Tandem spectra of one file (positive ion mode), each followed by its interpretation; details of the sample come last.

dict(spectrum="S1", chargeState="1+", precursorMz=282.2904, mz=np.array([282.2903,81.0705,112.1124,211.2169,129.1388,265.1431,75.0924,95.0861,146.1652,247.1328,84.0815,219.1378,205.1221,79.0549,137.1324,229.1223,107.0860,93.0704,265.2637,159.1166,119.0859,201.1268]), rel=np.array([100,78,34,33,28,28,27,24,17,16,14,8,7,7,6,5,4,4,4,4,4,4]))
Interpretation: Ion C17H36N3+, likely [M+H]+ of C17H35N3; structure open. (p = 0.95). Retention time: 376 s.
Chance of each structure for C17H35N3 [M+H]+: CC(C)=CCCC(C)=CCNCCCNCCCCN (in silico) (8%); CC(C)=CCCC(C)=CCNCCCCNCCCN (in silico) (6%); something else (86%)
Peaks: 75.0924 C3H11N2+; 79.0549 C6H7+; 81.0705 C6H9+; 84.0815 C5H10N+; 93.0704 C7H9+; 95.0861 C7H11+; 107.0860 C8H11+; 112.1124 C7H14N+; 119.0859 C9H11+; 129.1388 C7H17N2+; 137.1324 C10H17+; 146.1652 C7H20N3+; 211.2169 C13H27N2+ (C4H9N lost); 265.2637 C17H33N2+ (NH3 lost); 282.2903 C17H36N3+ precursor

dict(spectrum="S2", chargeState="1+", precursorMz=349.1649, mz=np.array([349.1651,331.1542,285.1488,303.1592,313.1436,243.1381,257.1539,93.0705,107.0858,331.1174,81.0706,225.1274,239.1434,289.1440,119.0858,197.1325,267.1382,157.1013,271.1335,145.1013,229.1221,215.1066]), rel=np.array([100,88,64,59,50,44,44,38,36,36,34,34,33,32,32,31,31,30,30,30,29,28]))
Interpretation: Ion formula C19H25O6+; adduct and structure open. (p = 1.00). Retention time: 376 s.
Peaks: 81.0706 C6H9+; 93.0705 C7H9+; 107.0858 C8H11+; 119.0858 C9H11+; 157.1013 C12H13+; 197.1325 C15H17+; 215.1066 C14H15O2+; 225.1274 C16H17O+; 229.1221 C15H17O2+; 239.1434 C17H19O+; 243.1381 C16H19O2+; 257.1539 C17H21O2+ (C2H4O4 lost); 267.1382 C18H19O2+ (CH6O4 lost); 271.1335 C17H19O3+ (C2H6O3 lost); 285.1488 C18H21O3+ (CH2O2 + H2O lost); 289.1440 C17H21O4+ (C2H4O2 lost); 303.1592 C18H23O4+ (CH2O2 lost); 313.1436 C19H21O4+ (2 H2O lost); 331.1542 C19H23O5+ (H2O lost); 349.1651 C19H25O6+ precursor

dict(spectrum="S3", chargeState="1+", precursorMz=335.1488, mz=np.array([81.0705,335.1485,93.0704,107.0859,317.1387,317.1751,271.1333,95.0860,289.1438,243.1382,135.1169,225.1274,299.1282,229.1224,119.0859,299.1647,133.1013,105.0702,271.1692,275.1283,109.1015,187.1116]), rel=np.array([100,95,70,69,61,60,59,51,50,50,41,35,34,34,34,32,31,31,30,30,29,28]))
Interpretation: Ion formula C18H23O6+; adduct and structure open. (p = 0.99). Retention time: 377 s.
Peaks: 81.0705 C6H9+; 93.0704 C7H9+; 95.0860 C7H11+; 105.0702 C8H9+; 107.0859 C8H11+; 109.1015 C8H13+; 119.0859 C9H11+; 135.1169 C10H15+; 187.1116 C13H15O+; 225.1274 C16H17O+; 229.1224 C15H17O2+; 243.1382 C16H19O2+ (C2H4O4 lost); 271.1333 C17H19O3+ (CH2O2 + H2O lost); 275.1283 C16H19O4+ (C2H4O2 lost); 289.1438 C17H21O4+ (CH2O2 lost); 299.1282 C18H19O4+ (2 H2O lost); 317.1387 C18H21O5+ (H2O lost); 335.1485 C18H23O6+ precursor

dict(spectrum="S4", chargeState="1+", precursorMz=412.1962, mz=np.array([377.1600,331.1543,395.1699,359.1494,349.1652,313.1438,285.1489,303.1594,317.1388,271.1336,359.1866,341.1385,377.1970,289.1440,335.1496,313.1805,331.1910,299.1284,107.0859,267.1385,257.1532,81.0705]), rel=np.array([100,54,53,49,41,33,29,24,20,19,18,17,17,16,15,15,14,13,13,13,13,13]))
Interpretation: Ion C20H30NO8+, likely [M+NH4]+ of C20H26O8; structure open. (p = 0.96). Retention time: 377 s.
Peaks: 81.0705 C6H9+; 107.0859 C8H11+; 267.1385 C18H19O2+; 271.1336 C17H19O3+; 285.1489 C18H21O3+; 289.1440 C17H21O4+; 299.1284 C18H19O4+; 303.1594 C18H23O4+; 313.1438 C19H21O4+ (CH9NO4 lost); 317.1388 C18H21O5+ (C2H9NO3 lost); 331.1543 C19H23O5+ (CH7NO3 lost); 335.1496 C18H23O6+ (C2H7NO2 lost); 341.1385 C20H21O5+ (H9NO3 lost); 349.1652 C19H25O6+ (CH5NO2 lost); 359.1494 C20H23O6+ (2 H2O + NH3 lost); 377.1600 C20H25O7+ (H2O + NH3 lost)

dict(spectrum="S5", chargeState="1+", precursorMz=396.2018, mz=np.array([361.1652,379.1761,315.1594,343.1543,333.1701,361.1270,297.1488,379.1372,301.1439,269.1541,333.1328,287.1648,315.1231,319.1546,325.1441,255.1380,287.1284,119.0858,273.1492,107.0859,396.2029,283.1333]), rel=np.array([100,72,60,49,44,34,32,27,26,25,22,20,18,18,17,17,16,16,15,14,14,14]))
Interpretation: Ion C20H30NO7+, likely [M+NH4]+ of C20H26O7; structure open. (p = 0.97). Retention time: 378 s.
Peaks: 107.0859 C8H11+; 119.0858 C9H11+; 255.1380 C17H19O2+; 269.1541 C18H21O2+; 273.1492 C17H21O3+; 283.1333 C18H19O3+; 287.1284 C17H19O4+; 287.1648 C18H23O3+; 297.1488 C19H21O3+ (CH9NO4 lost); 301.1439 C18H21O4+ (C2H9NO3 lost); 315.1231 C18H19O5+ (C2H11NO2 lost); 315.1594 C19H23O4+ (CH7NO3 lost); 319.1546 C18H23O5+ (C2H7NO2 lost); 325.1441 C20H21O4+ (H9NO3 lost); 333.1701 C19H25O5+ (CH5NO2 lost); 343.1543 C20H23O5+ (2 H2O + NH3 lost); 361.1652 C20H25O6+ (H2O + NH3 lost); 379.1761 C20H27O7+ (NH3 lost); 396.2029 C20H30NO7+ precursor

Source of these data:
Source given for the study: environmental samples
Acquired on: Q Exactive
Preparation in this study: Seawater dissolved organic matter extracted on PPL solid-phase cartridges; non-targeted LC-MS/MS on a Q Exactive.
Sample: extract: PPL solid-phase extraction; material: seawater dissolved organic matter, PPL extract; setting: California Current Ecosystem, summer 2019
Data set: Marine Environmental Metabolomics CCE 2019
